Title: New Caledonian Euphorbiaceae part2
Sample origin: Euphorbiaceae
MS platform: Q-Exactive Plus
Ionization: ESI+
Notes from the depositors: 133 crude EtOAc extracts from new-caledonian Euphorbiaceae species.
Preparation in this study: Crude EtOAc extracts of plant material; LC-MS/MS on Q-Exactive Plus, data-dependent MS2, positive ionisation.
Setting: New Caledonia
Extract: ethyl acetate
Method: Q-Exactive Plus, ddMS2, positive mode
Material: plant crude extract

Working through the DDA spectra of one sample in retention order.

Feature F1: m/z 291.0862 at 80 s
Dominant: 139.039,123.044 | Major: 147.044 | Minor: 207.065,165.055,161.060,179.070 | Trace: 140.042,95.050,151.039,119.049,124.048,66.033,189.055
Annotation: C15H14O6, seen as [M+H]+. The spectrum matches epicatechin, Oc1cc(O)c2c(c1)OC(c1ccc(O)c(O)c1)C(O)C2 (MSI level 2). Ambiguous: 3`,4,4`,5,7-Pentahydroxyflavan (Oc1cc(O)c2c(c1)OC(c1ccc(O)c(O)c1)CC2O) fits too.
Peaks: 207.065 = C11H11O4+; 189.055 = C11H9O3+; 179.070 = C10H11O3+; 165.055 = C9H9O3+; 161.060 = C10H9O2+; 151.039 = C8H7O3+; 147.044 = C9H7O2+; 139.039 = C7H7O3+; 123.044 = C7H7O2+; 119.049 = C8H7O+; 95.050 = C6H7O+

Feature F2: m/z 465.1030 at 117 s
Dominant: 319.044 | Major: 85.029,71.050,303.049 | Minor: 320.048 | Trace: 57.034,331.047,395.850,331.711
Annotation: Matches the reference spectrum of Myricitrin. Formula C21H20O12, ion [M+H]+, structure CC1OC(Oc2c(-c3cc(O)c(O)c(O)c3)oc3cc(O)cc(O)c3c2=O)C(O)C(O)C1O. No standard was run, so an isomer is possible.
Peaks: 331.047 = C16H11O8+; 319.044 = C15H11O8+; 303.049 = C15H11O7+; 85.029 = C4H5O2+; 71.050 = C4H7O+; 57.034 = C3H5O+

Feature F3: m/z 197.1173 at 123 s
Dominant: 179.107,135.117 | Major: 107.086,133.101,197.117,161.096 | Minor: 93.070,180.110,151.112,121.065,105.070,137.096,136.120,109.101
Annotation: [M+H]+ of Loliolide (C11H16O3); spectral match. CC1(C)CC(O)CC2(C)OC(=O)C=C12.
Peaks: 197.117 = C11H17O3+ precursor; 179.107 = C11H15O2+; 161.096 = C11H13O+; 151.112 = C10H15O+; 137.096 = C9H13O+; 121.065 = C8H9O+; 109.101 = C8H13+; 107.086 = C8H11+; 105.070 = C8H9+; 93.070 = C7H9+

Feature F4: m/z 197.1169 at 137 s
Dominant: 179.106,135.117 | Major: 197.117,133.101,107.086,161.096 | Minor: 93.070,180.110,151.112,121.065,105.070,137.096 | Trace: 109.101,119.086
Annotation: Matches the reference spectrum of Loliolide. Formula C11H16O3, ion [M+H]+, structure C1=C2C(C)(C)CC(O)CC2(C)OC1=O.
Peaks: 197.117 = C11H17O3+ precursor; 179.106 = C11H15O2+; 161.096 = C11H13O+; 151.112 = C10H15O+; 137.096 = C9H13O+; 121.065 = C8H9O+; 119.086 = C9H11+; 109.101 = C8H13+; 107.086 = C8H11+; 105.070 = C8H9+; 93.070 = C7H9+

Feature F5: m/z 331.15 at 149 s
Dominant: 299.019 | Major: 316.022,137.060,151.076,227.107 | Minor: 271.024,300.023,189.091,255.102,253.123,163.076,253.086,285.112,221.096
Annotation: No confident match or formula.

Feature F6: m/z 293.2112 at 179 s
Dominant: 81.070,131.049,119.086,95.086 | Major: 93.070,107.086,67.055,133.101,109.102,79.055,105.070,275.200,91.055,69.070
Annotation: C18H30O4, seen as [M+H-H2O]+: FA 18:3;O2. The places of the oxygens and of any double bond are not determined.
Peaks: 275.200 = C18H27O2+; 119.086 = C9H11+; 109.102 = C8H13+; 107.086 = C8H11+; 105.070 = C8H9+; 95.086 = C7H11+; 93.070 = C7H9+; 91.055 = C7H7+; 81.070 = C6H9+; 79.055 = C6H7+; 69.070 = C5H9+; 67.055 = C5H7+

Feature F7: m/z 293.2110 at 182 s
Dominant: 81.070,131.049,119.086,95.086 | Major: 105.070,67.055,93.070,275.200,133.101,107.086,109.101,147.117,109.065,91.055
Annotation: FA 18:2;O3, C18H32O5, [M+H-2H2O]+ (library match).
Peaks: 275.200 = C18H27O2+; 119.086 = C9H11+; 109.101 = C8H13+; 109.065 = C7H9O+; 107.086 = C8H11+; 105.070 = C8H9+; 95.086 = C7H11+; 93.070 = C7H9+; 91.055 = C7H7+; 81.070 = C6H9+; 67.055 = C5H7+

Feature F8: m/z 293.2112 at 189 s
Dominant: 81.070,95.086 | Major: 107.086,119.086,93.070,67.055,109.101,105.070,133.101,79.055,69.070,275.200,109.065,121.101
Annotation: C18H30O4, seen as [M+H-H2O]+: FA 18:3;O2. The places of the oxygens and of any double bond are not determined.
Peaks: 275.200 = C18H27O2+; 119.086 = C9H11+; 109.101 = C8H13+; 109.065 = C7H9O+; 107.086 = C8H11+; 105.070 = C8H9+; 95.086 = C7H11+; 93.070 = C7H9+; 81.070 = C6H9+; 79.055 = C6H7+; 69.070 = C5H9+; 67.055 = C5H7+

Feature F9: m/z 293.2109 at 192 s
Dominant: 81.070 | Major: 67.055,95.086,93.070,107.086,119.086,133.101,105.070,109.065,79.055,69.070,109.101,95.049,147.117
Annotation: C18H30O4, seen as [M+H-H2O]+: FA 18:3;O2.
Peaks: 119.086 = C9H11+; 109.101 = C8H13+; 109.065 = C7H9O+; 107.086 = C8H11+; 105.070 = C8H9+; 95.086 = C7H11+; 95.049 = C6H7O+; 93.070 = C7H9+; 81.070 = C6H9+; 79.055 = C6H7+; 69.070 = C5H9+; 67.055 = C5H7+

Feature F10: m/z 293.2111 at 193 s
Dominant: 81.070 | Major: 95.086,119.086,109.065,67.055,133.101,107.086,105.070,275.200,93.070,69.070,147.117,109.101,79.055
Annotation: C18H32O5, seen as [M+H-2H2O]+: FA 18:2;O3.
Peaks: 275.200 = C18H27O2+; 119.086 = C9H11+; 109.101 = C8H13+; 109.065 = C7H9O+; 107.086 = C8H11+; 105.070 = C8H9+; 95.086 = C7H11+; 93.070 = C7H9+; 81.070 = C6H9+; 79.055 = C6H7+; 69.070 = C5H9+; 67.055 = C5H7+

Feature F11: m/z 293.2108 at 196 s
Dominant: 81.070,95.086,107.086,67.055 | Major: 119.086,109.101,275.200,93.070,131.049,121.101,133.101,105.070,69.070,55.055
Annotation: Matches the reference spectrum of FA 18:3;O2: C18H30O4, ion [M+H-H2O]+. The places of the oxygens and of any double bond are not determined.
Peaks: 275.200 = C18H27O2+; 119.086 = C9H11+; 109.101 = C8H13+; 107.086 = C8H11+; 105.070 = C8H9+; 95.086 = C7H11+; 93.070 = C7H9+; 81.070 = C6H9+; 69.070 = C5H9+; 67.055 = C5H7+; 55.055 = C4H7+

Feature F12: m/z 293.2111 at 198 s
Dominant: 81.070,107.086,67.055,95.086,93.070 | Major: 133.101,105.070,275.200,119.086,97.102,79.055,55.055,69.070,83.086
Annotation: C18H30O4, seen as [M+H-H2O]+: FA 18:3;O2. The places of the oxygens and of any double bond are not determined.
Peaks: 275.200 = C18H27O2+; 119.086 = C9H11+; 107.086 = C8H11+; 105.070 = C8H9+; 97.102 = C7H13+; 95.086 = C7H11+; 93.070 = C7H9+; 83.086 = C6H11+; 81.070 = C6H9+; 79.055 = C6H7+; 69.070 = C5H9+; 67.055 = C5H7+; 55.055 = C4H7+

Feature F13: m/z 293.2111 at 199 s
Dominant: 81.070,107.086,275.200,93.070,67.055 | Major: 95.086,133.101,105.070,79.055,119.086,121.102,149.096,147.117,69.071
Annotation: [M+H-2H2O]+ of FA 18:2;O3, C18H32O5; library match, given at the level the spectrum supports.
Peaks: 275.200 = C18H27O2+; 149.096 = C10H13O+; 119.086 = C9H11+; 107.086 = C8H11+; 105.070 = C8H9+; 95.086 = C7H11+; 93.070 = C7H9+; 81.070 = C6H9+; 79.055 = C6H7+; 69.071 = C5H9+; 67.055 = C5H7+

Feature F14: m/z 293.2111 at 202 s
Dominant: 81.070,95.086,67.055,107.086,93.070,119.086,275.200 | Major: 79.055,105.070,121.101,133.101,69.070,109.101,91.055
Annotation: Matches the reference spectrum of FA 18:3;O2: C18H30O4, ion [M+H-H2O]+.
Peaks: 275.200 = C18H27O2+; 119.086 = C9H11+; 109.101 = C8H13+; 107.086 = C8H11+; 105.070 = C8H9+; 95.086 = C7H11+; 93.070 = C7H9+; 91.055 = C7H7+; 81.070 = C6H9+; 79.055 = C6H7+; 69.070 = C5H9+; 67.055 = C5H7+

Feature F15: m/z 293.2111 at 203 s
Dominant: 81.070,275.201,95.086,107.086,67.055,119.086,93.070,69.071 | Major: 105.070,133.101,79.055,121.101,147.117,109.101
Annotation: [M+H-2H2O]+ of FA 18:2;O3, C18H32O5; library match, given at the level the spectrum supports.
Peaks: 275.201 = C18H27O2+; 119.086 = C9H11+; 109.101 = C8H13+; 107.086 = C8H11+; 105.070 = C8H9+; 95.086 = C7H11+; 93.070 = C7H9+; 81.070 = C6H9+; 79.055 = C6H7+; 69.071 = C5H9+; 67.055 = C5H7+

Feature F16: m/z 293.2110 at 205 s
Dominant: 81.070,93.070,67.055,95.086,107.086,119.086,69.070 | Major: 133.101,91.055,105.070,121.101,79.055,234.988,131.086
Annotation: [M+H-H2O]+ of FA 18:3;O2, C18H30O4; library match, given at the level the spectrum supports. The places of the oxygens and of any double bond are not determined.
Peaks: 131.086 = C10H11+; 119.086 = C9H11+; 107.086 = C8H11+; 105.070 = C8H9+; 95.086 = C7H11+; 93.070 = C7H9+; 91.055 = C7H7+; 81.070 = C6H9+; 79.055 = C6H7+; 69.070 = C5H9+; 67.055 = C5H7+

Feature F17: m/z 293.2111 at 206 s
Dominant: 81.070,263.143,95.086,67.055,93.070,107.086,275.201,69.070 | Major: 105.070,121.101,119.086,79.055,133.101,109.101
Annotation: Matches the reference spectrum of FA 18:3;O2: C18H30O4, ion [M+H-H2O]+.
Peaks: 275.201 = C18H27O2+; 119.086 = C9H11+; 109.101 = C8H13+; 107.086 = C8H11+; 105.070 = C8H9+; 95.086 = C7H11+; 93.070 = C7H9+; 81.070 = C6H9+; 79.055 = C6H7+; 69.070 = C5H9+; 67.055 = C5H7+

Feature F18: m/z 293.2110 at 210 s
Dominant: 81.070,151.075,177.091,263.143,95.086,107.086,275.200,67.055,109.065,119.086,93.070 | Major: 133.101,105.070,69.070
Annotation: Lipid FA 18:3;O2 (C18H30O4, [M+H-H2O]+), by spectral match.
Peaks: 275.200 = C18H27O2+; 119.086 = C9H11+; 109.065 = C7H9O+; 107.086 = C8H11+; 105.070 = C8H9+; 95.086 = C7H11+; 93.070 = C7H9+; 81.070 = C6H9+; 69.070 = C5H9+; 67.055 = C5H7+

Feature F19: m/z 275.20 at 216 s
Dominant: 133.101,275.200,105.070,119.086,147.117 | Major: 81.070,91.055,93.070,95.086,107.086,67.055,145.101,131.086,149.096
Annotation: No annotation.

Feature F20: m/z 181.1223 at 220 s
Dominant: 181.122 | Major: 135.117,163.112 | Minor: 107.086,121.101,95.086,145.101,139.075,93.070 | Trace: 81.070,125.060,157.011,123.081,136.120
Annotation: C11H16O2, seen as [M+H]+. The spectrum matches Dihydroactinidiolide, CC1(C)CCCC2(C)OC(=O)C=C12 (MSI level 2). No standard was run, so an isomer is possible.
Peaks: 181.122 = C11H17O2+ precursor; 163.112 = C11H15O+; 145.101 = C11H13+; 139.075 = C8H11O2+; 125.060 = C7H9O2+; 123.081 = C8H11O+; 107.086 = C8H11+; 95.086 = C7H11+; 93.070 = C7H9+; 81.070 = C6H9+

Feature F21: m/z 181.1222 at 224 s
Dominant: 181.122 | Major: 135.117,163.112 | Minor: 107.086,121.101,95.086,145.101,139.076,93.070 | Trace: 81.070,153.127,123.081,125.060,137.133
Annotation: C11H16O2, seen as [M+H]+. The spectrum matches Dihydroactinidiolide, CC1(C)CCCC2(C)OC(=O)C=C12 (MSI level 2).
Peaks: 181.122 = C11H17O2+ precursor; 163.112 = C11H15O+; 153.127 = C10H17O+; 145.101 = C11H13+; 139.076 = C8H11O2+; 137.133 = C10H17+; 125.060 = C7H9O2+; 123.081 = C8H11O+; 107.086 = C8H11+; 95.086 = C7H11+; 93.070 = C7H9+; 81.070 = C6H9+

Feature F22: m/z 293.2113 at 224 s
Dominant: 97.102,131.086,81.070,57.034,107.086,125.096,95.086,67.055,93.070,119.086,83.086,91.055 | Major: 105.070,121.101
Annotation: Lipid FA 18:3;O2 (C18H30O4, [M+H-H2O]+), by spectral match.
Peaks: 131.086 = C10H11+; 125.096 = C8H13O+; 119.086 = C9H11+; 107.086 = C8H11+; 105.070 = C8H9+; 97.102 = C7H13+; 95.086 = C7H11+; 93.070 = C7H9+; 91.055 = C7H7+; 83.086 = C6H11+; 81.070 = C6H9+; 67.055 = C5H7+; 57.034 = C3H5O+

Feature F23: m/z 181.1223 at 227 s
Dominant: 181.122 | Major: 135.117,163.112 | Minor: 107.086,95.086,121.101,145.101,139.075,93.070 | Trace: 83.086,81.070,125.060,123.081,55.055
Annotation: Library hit: Dihydroactinidiolide; C11H16O2; [M+H]+; CC1(C)CCCC2(C)OC(=O)C=C12.
Peaks: 181.122 = C11H17O2+ precursor; 163.112 = C11H15O+; 145.101 = C11H13+; 139.075 = C8H11O2+; 125.060 = C7H9O2+; 123.081 = C8H11O+; 107.086 = C8H11+; 95.086 = C7H11+; 93.070 = C7H9+; 83.086 = C6H11+; 81.070 = C6H9+; 55.055 = C4H7+

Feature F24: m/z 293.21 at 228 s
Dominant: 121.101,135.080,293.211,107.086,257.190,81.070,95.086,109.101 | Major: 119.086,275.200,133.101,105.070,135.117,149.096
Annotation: [M+H-2H2O]+ of FA 18:2;O3, C18H32O5; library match, given at the level the spectrum supports.
Peaks: 293.211 = C18H29O3+ precursor; 275.200 = C18H27O2+; 257.190 = C18H25O+; 149.096 = C10H13O+; 135.080 = C9H11O+; 119.086 = C9H11+; 109.101 = C8H13+; 107.086 = C8H11+; 105.070 = C8H9+; 95.086 = C7H11+; 81.070 = C6H9+

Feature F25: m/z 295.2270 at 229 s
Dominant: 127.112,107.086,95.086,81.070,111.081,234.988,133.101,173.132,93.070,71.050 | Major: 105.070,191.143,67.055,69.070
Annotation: Best formula C18H30O3 as [M+H]+; not identified further.
Peaks: 191.143 = C13H19O+; 127.112 = C8H15O+; 111.081 = C7H11O+; 107.086 = C8H11+; 105.070 = C8H9+; 95.086 = C7H11+; 93.070 = C7H9+; 81.070 = C6H9+; 71.050 = C4H7O+; 69.070 = C5H9+; 67.055 = C5H7+

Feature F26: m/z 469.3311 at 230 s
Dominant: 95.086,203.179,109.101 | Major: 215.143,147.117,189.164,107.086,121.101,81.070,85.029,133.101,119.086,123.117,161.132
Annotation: C30H44O4, [M+H]+: CC1(C(=O)O)CCC2(C)CCC3(C)C(=C2C1)CC(=O)C1C2(C)CCC(=O)C(C)(C)C2CCC13C or an isomer (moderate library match).
Peaks: 215.143 = C15H19O+; 189.164 = C14H21+; 161.132 = C12H17+; 123.117 = C9H15+; 119.086 = C9H11+; 109.101 = C8H13+; 107.086 = C8H11+; 95.086 = C7H11+; 81.070 = C6H9+

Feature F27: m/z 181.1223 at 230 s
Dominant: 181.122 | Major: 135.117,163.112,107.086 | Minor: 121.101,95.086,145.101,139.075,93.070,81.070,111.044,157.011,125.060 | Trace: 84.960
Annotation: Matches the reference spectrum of Dihydroactinidiolide. Formula C11H16O2, ion [M+H]+, structure C1(=O)C=C2C(C)(C)CCCC2(C)O1.
Peaks: 181.122 = C11H17O2+ precursor; 163.112 = C11H15O+; 145.101 = C11H13+; 139.075 = C8H11O2+; 125.060 = C7H9O2+; 111.044 = C6H7O2+; 107.086 = C8H11+; 95.086 = C7H11+; 93.070 = C7H9+; 81.070 = C6H9+

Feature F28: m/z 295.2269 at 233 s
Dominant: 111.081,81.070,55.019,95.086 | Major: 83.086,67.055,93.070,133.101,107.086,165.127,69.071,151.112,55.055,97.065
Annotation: C18H31O3+ fits the precursor and fragments; [M+H]+ of C18H30O3. Structure not assigned.
Peaks: 165.127 = C11H17O+; 151.112 = C10H15O+; 111.081 = C7H11O+; 107.086 = C8H11+; 97.065 = C6H9O+; 95.086 = C7H11+; 93.070 = C7H9+; 83.086 = C6H11+; 81.070 = C6H9+; 69.071 = C5H9+; 67.055 = C5H7+; 55.055 = C4H7+; 55.019 = C3H3O+

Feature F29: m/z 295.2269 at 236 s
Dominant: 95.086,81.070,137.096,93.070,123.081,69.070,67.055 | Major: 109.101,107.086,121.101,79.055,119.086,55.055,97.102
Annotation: Lipid FA 18:3;O (C18H30O3, [M+H]+), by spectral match. Only the carbons, unsaturation and extra oxygens of the chain are known.
Peaks: 137.096 = C9H13O+; 123.081 = C8H11O+; 119.086 = C9H11+; 109.101 = C8H13+; 107.086 = C8H11+; 97.102 = C7H13+; 95.086 = C7H11+; 93.070 = C7H9+; 81.070 = C6H9+; 79.055 = C6H7+; 69.070 = C5H9+; 67.055 = C5H7+; 55.055 = C4H7+

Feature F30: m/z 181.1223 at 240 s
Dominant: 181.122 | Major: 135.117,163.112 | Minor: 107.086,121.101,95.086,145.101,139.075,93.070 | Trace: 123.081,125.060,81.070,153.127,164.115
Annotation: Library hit: Dihydroactinidiolide; C11H16O2; [M+H]+; CC1(C)CCCC2(C)OC(=O)C=C12.
Peaks: 181.122 = C11H17O2+ precursor; 163.112 = C11H15O+; 153.127 = C10H17O+; 145.101 = C11H13+; 139.075 = C8H11O2+; 125.060 = C7H9O2+; 123.081 = C8H11O+; 107.086 = C8H11+; 95.086 = C7H11+; 93.070 = C7H9+; 81.070 = C6H9+
